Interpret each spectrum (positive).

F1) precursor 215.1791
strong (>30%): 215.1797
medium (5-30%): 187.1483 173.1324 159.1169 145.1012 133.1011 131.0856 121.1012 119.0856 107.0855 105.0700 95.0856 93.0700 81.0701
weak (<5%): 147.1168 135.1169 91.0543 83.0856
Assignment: Composition C16H23+; not identified further. May be an in-source fragment. RT = 5.1 min.
Peak assignments: 215.1797 = C16H23+ precursor; 187.1483 = C14H19+ (loss of C2H4); 173.1324 = C13H17+ (loss of C3H6); 159.1169 = C12H15+ (loss of C4H8); 147.1168 = C11H15+ (loss of C5H8); 145.1012 = C11H13+ (loss of C5H10); 135.1169 = C10H15+ (loss of C6H8); 133.1011 = C10H13+ (loss of C6H10); 131.0856 = C10H11+ (loss of C6H12); 121.1012 = C9H13+ (loss of C7H10); 119.0856 = C9H11+ (loss of C7H12); 107.0855 = C8H11+; 105.0700 = C8H9+; 95.0856 = C7H11+; 93.0700 = C7H9+; 91.0543 = C7H7+; 83.0856 = C6H11+; 81.0701 = C6H9+

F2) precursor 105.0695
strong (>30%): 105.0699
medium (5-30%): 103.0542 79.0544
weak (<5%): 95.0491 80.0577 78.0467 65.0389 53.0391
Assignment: Composition C8H9+; not identified further. RT = 5.1 min.
Peak assignments: 105.0699 = C8H9+ precursor; 79.0544 = C6H7+ (loss of C2H2); 65.0389 = C5H5+ (loss of C3H4); 53.0391 = C4H5+ (loss of C4H4)

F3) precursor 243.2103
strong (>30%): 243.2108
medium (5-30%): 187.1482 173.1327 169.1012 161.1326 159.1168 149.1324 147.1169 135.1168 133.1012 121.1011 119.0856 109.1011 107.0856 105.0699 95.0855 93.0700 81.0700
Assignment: Composition C18H27+; not identified further. RT = 5.1 min.
Peak assignments: 243.2108 = C18H27+ precursor; 187.1482 = C14H19+ (loss of C4H8); 173.1327 = C13H17+ (loss of C5H10); 161.1326 = C12H17+ (loss of C6H10); 159.1168 = C12H15+ (loss of C6H12); 149.1324 = C11H17+ (loss of C7H10); 147.1169 = C11H15+ (loss of C7H12); 135.1168 = C10H15+; 133.1012 = C10H13+; 121.1011 = C9H13+; 119.0856 = C9H11+; 109.1011 = C8H13+; 107.0856 = C8H11+; 105.0699 = C8H9+; 95.0855 = C7H11+; 93.0700 = C7H9+; 81.0700 = C6H9+

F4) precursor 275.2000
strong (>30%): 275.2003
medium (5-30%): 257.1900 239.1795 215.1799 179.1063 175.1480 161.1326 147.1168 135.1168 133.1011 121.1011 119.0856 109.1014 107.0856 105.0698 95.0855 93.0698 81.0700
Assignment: Composition C18H27O2+; not identified further. RT = 5.1 min.
Peak assignments: 275.2003 = C18H27O2+ precursor; 257.1900 = C18H25O+ (loss of H2O); 239.1795 = C18H23+ (loss of 2 H2O); 215.1799 = C16H23+ (loss of C2H4O2); 179.1063 = C11H15O2+ (loss of C7H12); 175.1480 = C13H19+; 161.1326 = C12H17+; 147.1168 = C11H15+; 135.1168 = C10H15+; 133.1011 = C10H13+; 121.1011 = C9H13+; 119.0856 = C9H11+; 109.1014 = C8H13+; 107.0856 = C8H11+; 105.0698 = C8H9+; 95.0855 = C7H11+; 93.0698 = C7H9+; 81.0700 = C6H9+

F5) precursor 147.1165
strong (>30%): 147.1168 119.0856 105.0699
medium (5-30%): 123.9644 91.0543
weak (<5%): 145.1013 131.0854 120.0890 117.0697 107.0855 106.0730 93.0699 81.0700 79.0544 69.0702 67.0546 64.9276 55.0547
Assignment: Composition C11H15+; not identified further. RT = 5.1 min.
Peak assignments: 147.1168 = C11H15+ precursor; 119.0856 = C9H11+ (loss of C2H4); 105.0699 = C8H9+ (loss of C3H6); 93.0699 = C7H9+ (loss of C4H6); 91.0543 = C7H7+ (loss of C4H8); 81.0700 = C6H9+ (loss of C5H6); 79.0544 = C6H7+ (loss of C5H8); 69.0702 = C5H9+ (loss of C6H6); 67.0546 = C5H7+ (loss of C6H8); 55.0547 = C4H7+ (loss of C7H8)

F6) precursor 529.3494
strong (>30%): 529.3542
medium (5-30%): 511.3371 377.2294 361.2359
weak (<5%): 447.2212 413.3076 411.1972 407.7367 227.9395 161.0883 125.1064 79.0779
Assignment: No annotation. RT = 5.2 min

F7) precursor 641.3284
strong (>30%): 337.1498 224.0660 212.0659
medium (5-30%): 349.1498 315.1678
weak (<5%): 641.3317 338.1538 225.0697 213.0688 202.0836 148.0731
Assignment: Unknown. RT = 5.2 min

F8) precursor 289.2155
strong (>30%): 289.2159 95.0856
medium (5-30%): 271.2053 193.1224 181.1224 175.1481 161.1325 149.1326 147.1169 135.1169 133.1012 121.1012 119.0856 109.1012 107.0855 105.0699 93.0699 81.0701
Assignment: Composition C19H29O2+; not identified further. RT = 5.1 min.
Peak assignments: 289.2159 = C19H29O2+ precursor; 271.2053 = C19H27O+ (loss of H2O); 193.1224 = C12H17O2+ (loss of C7H12); 181.1224 = C11H17O2+; 175.1481 = C13H19+; 161.1325 = C12H17+; 149.1326 = C11H17+; 147.1169 = C11H15+; 135.1169 = C10H15+; 133.1012 = C10H13+; 121.1012 = C9H13+; 119.0856 = C9H11+; 109.1012 = C8H13+; 107.0855 = C8H11+; 105.0699 = C8H9+; 95.0856 = C7H11+; 93.0699 = C7H9+; 81.0701 = C6H9+

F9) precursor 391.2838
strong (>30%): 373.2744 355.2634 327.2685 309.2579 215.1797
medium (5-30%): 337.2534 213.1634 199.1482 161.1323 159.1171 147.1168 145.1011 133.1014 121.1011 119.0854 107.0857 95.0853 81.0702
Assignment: Tentative: 12-Ketolithocholic acid (C24H38O4, [M+H]+), CC(CCC(=O)O)C1CCC2C3CCC4CC(O)CCC4(C)C3CC(=O)C12C, or a close isomer. RT = 5.1 min.
Peak assignments: 373.2744 = C24H37O3+ (loss of H2O); 355.2634 = C24H35O2+ (loss of 2 H2O); 337.2534 = C24H33O+ (loss of 3 H2O); 327.2685 = C23H35O+ (loss of CH2O2 + H2O); 309.2579 = C23H33+ (loss of CH6O4); 215.1797 = C16H23+; 213.1634 = C16H21+; 199.1482 = C15H19+; 161.1323 = C12H17+; 159.1171 = C12H15+; 147.1168 = C11H15+; 145.1011 = C11H13+; 133.1014 = C10H13+; 121.1011 = C9H13+; 119.0854 = C9H11+; 107.0857 = C8H11+; 95.0853 = C7H11+

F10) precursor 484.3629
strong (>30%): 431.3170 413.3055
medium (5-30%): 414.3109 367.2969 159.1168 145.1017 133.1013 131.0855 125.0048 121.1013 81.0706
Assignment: [M+NH4]+ of C27H46O6: CC(CCCC(CO)C(=O)O)C1CCC2C3C(O)CC4CC(O)CCC4(C)C3CC(O)C12C, or an isomer much like it. Likely class: Steroids and steroid derivatives. RT = 5.2 min.
Peak assignments: 431.3170 = C27H43O4+ (loss of 2 H2O + NH3); 413.3055 = C27H41O3+ (loss of H9NO3); 159.1168 = C12H15+; 145.1017 = C11H13+; 133.1013 = C10H13+; 131.0855 = C10H11+; 121.1013 = C9H13+; 81.0706 = C6H9+
Ranked candidates for C27H46O6 [M+NH4]+: 24% CC(CCC(O)C(C)C(=O)O)C1CCC2C3C(O)CC4CC(O)CCC4(C)C3CC(O)C12C; 13% CC(CCCC(CO)C(=O)O)C1CCC2C3C(O)CC4CC(O)CCC4(C)C3CC(O)C12C; 4% CC(CC(O)CC(C)C1CCC2C3C(O)CC4CC(O)CCC4(C)C3CC(O)C12C)C(=O)O; 3% CC(CCCC(C)C1CCC2C3C(O)CC4CC(O)C(O)CC4(C)C3CC(O)C12C)C(=O)O; 56% none of these

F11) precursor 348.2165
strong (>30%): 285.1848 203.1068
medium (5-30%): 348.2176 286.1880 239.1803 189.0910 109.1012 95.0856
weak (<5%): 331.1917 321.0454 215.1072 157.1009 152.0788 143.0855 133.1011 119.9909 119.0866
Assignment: Composition C20H30NO4+; not identified further. Likely class: Prenol lipids. RT = 5.2 min.
Peak assignments: 348.2176 = C20H30NO4+ precursor; 285.1848 = C19H25O2+ (loss of CH5NO2); 239.1803 = C18H23+; 203.1068 = C13H15O2+; 189.0910 = C12H13O2+; 109.1012 = C8H13+; 95.0856 = C7H11+

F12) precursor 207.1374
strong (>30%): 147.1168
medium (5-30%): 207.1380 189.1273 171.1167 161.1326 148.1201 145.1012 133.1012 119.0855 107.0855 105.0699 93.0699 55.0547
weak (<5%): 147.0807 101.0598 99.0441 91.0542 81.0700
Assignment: Composition C13H19O2+; not identified further. RT = 5.1 min.
Peak assignments: 207.1380 = C13H19O2+ precursor; 189.1273 = C13H17O+ (loss of H2O); 171.1167 = C13H15+ (loss of 2 H2O); 161.1326 = C12H17+ (loss of CH2O2); 147.1168 = C11H15+ (loss of C2H4O2); 145.1012 = C11H13+ (loss of C2H6O2); 133.1012 = C10H13+ (loss of C3H6O2); 119.0855 = C9H11+ (loss of C4H8O2); 107.0855 = C8H11+; 105.0699 = C8H9+; 99.0441 = C5H7O2+; 93.0699 = C7H9+; 55.0547 = C4H7+

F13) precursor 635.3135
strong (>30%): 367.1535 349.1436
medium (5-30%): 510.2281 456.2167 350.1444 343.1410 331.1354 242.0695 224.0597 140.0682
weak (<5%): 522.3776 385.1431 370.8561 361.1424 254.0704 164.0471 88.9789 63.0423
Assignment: No confident match or formula. RT = 5.2 min

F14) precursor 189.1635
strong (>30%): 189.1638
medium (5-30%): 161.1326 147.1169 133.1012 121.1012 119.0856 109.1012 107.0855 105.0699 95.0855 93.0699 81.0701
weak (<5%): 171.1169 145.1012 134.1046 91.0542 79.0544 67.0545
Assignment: Composition C14H21+; not identified further. RT = 5.1 min.
Peak assignments: 189.1638 = C14H21+ precursor; 161.1326 = C12H17+ (loss of C2H4); 147.1169 = C11H15+ (loss of C3H6); 145.1012 = C11H13+ (loss of C3H8); 133.1012 = C10H13+ (loss of C4H8); 121.1012 = C9H13+ (loss of C5H8); 119.0856 = C9H11+ (loss of C5H10); 109.1012 = C8H13+ (loss of C6H8); 107.0855 = C8H11+ (loss of C6H10); 105.0699 = C8H9+ (loss of C6H12); 95.0855 = C7H11+ (loss of C7H10); 93.0699 = C7H9+ (loss of C7H12); 91.0542 = C7H7+ (loss of C7H14); 81.0701 = C6H9+; 79.0544 = C6H7+; 67.0545 = C5H7+

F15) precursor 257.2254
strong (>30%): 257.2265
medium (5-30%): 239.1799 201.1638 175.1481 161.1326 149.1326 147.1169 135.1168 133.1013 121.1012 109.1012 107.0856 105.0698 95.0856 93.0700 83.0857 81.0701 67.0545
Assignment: Composition C19H29+; not identified further. Likely class: Steroids and steroid derivatives. RT = 5.1 min.
Peak assignments: 257.2265 = C19H29+ precursor; 201.1638 = C15H21+ (loss of C4H8); 175.1481 = C13H19+ (loss of C6H10); 161.1326 = C12H17+ (loss of C7H12); 149.1326 = C11H17+; 147.1169 = C11H15+; 135.1168 = C10H15+; 133.1013 = C10H13+; 121.1012 = C9H13+; 109.1012 = C8H13+; 107.0856 = C8H11+; 105.0698 = C8H9+; 95.0856 = C7H11+; 93.0700 = C7H9+; 83.0857 = C6H11+; 81.0701 = C6H9+; 67.0545 = C5H7+
Ranked candidates: 8% Androstane-3,17-diol, CC12CCC3C(CCC4CC(O)CCC43C)C1CCC2O as [M+H-2H2O]+; 8% CC12CCCC1C1CC=C3CC(O)CCC3(C)C1CC2 as [M+H-H2O]+; 8% CC12CCCC=C1CCC1C2CCC2(C)C(O)CCC12 as [M+H-H2O]+; 76% none of these

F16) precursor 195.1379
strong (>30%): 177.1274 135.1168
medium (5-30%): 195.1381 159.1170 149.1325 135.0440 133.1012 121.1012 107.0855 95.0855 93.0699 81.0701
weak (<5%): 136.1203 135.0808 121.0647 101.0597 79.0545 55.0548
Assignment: Composition C12H19O2+; not identified further. Likely class: Lactones. RT = 5.1 min.
Peak assignments: 195.1381 = C12H19O2+ precursor; 177.1274 = C12H17O+ (loss of H2O); 159.1170 = C12H15+ (loss of 2 H2O); 149.1325 = C11H17+ (loss of CH2O2); 135.1168 = C10H15+ (loss of C2H4O2); 133.1012 = C10H13+ (loss of C2H6O2); 121.1012 = C9H13+ (loss of C3H6O2); 107.0855 = C8H11+ (loss of C4H8O2); 101.0597 = C5H9O2+ (loss of C7H10); 95.0855 = C7H11+; 93.0699 = C7H9+; 81.0701 = C6H9+; 79.0545 = C6H7+; 55.0548 = C4H7+

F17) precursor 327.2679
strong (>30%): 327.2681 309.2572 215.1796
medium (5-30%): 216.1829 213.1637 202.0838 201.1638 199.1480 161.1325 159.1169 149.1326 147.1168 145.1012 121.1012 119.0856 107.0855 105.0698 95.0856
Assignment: Composition C23H35O+; not identified further. Likely class: Steroids and steroid derivatives. RT = 5.1 min.
Peak assignments: 327.2681 = C23H35O+ precursor; 309.2572 = C23H33+ (loss of H2O); 215.1796 = C16H23+; 213.1637 = C16H21+; 201.1638 = C15H21+; 199.1480 = C15H19+; 161.1325 = C12H17+; 159.1169 = C12H15+; 149.1326 = C11H17+; 147.1168 = C11H15+; 145.1012 = C11H13+; 121.1012 = C9H13+; 119.0856 = C9H11+; 107.0855 = C8H11+; 105.0698 = C8H9+; 95.0856 = C7H11+

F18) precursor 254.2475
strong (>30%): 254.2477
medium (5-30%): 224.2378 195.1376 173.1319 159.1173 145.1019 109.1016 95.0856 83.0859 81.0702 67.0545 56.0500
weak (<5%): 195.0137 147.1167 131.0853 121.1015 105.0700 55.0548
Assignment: Composition C16H32NO+; not identified further. RT = 5.2 min.
Peak assignments: 254.2477 = C16H32NO+ precursor; 224.2378 = C15H30N+ (loss of CH2O); 121.1015 = C9H13+; 109.1016 = C8H13+; 105.0700 = C8H9+; 95.0856 = C7H11+; 83.0859 = C6H11+; 81.0702 = C6H9+; 67.0545 = C5H7+; 56.0500 = C3H6N+; 55.0548 = C4H7+

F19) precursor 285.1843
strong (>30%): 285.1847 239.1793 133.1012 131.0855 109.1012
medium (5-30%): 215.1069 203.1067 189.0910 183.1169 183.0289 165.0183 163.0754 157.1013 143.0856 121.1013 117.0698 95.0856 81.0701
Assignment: Composition C19H25O2+; not identified further. RT = 5.2 min.
Peak assignments: 285.1847 = C19H25O2+ precursor; 239.1793 = C18H23+ (loss of CH2O2); 215.1069 = C14H15O2+ (loss of C5H10); 203.1067 = C13H15O2+ (loss of C6H10); 189.0910 = C12H13O2+ (loss of C7H12); 183.1169 = C14H15+; 163.0754 = C10H11O2+; 157.1013 = C12H13+; 143.0856 = C11H11+; 133.1012 = C10H13+; 131.0855 = C10H11+; 121.1013 = C9H13+; 117.0698 = C9H9+; 109.1012 = C8H13+; 95.0856 = C7H11+; 81.0701 = C6H9+

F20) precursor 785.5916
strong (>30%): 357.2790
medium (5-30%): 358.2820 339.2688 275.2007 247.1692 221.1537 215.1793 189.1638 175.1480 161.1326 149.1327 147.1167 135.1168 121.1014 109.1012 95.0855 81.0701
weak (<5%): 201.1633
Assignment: Composition C48H81O8+; not identified further. Likely class: Steroids and steroid derivatives. RT = 5.1 min.
Peak assignments: 357.2790 = C24H37O2+; 339.2688 = C24H35O+; 275.2007 = C18H27O2+; 247.1692 = C16H23O2+; 221.1537 = C14H21O2+; 215.1793 = C16H23+; 201.1633 = C15H21+; 189.1638 = C14H21+; 175.1480 = C13H19+; 161.1326 = C12H17+; 149.1327 = C11H17+; 147.1167 = C11H15+; 135.1168 = C10H15+; 121.1014 = C9H13+; 109.1012 = C8H13+; 95.0855 = C7H11+; 81.0701 = C6H9+
Ranked candidates for C24H40O4 [2M+H]+: 30% Hyodeoxycholic acid, CC(CCC(=O)O)C1CCC2C3CC(O)C4CC(O)CCC4(C)C3CCC12C; 12% ChenoDeoxyCholic acid, CC(CCC(=O)O)C1CCC2C3C(O)CC4CC(O)CCC4(C)C3CCC12C; 4% CC(CCC(=O)O)C1CCC2C3CCC4CC(O)CCC4(C)C3C(O)CC12C; 54% none of these

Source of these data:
Organism or sample type: Rattus norvegicus
MS platform: Q Exactive
Preparation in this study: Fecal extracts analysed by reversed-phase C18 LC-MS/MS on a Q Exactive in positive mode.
Material: feces
Treatment: prebiotic diet
Setting: normal light-dark cycle
Title: ONR Primary - Rat - fecal
Repository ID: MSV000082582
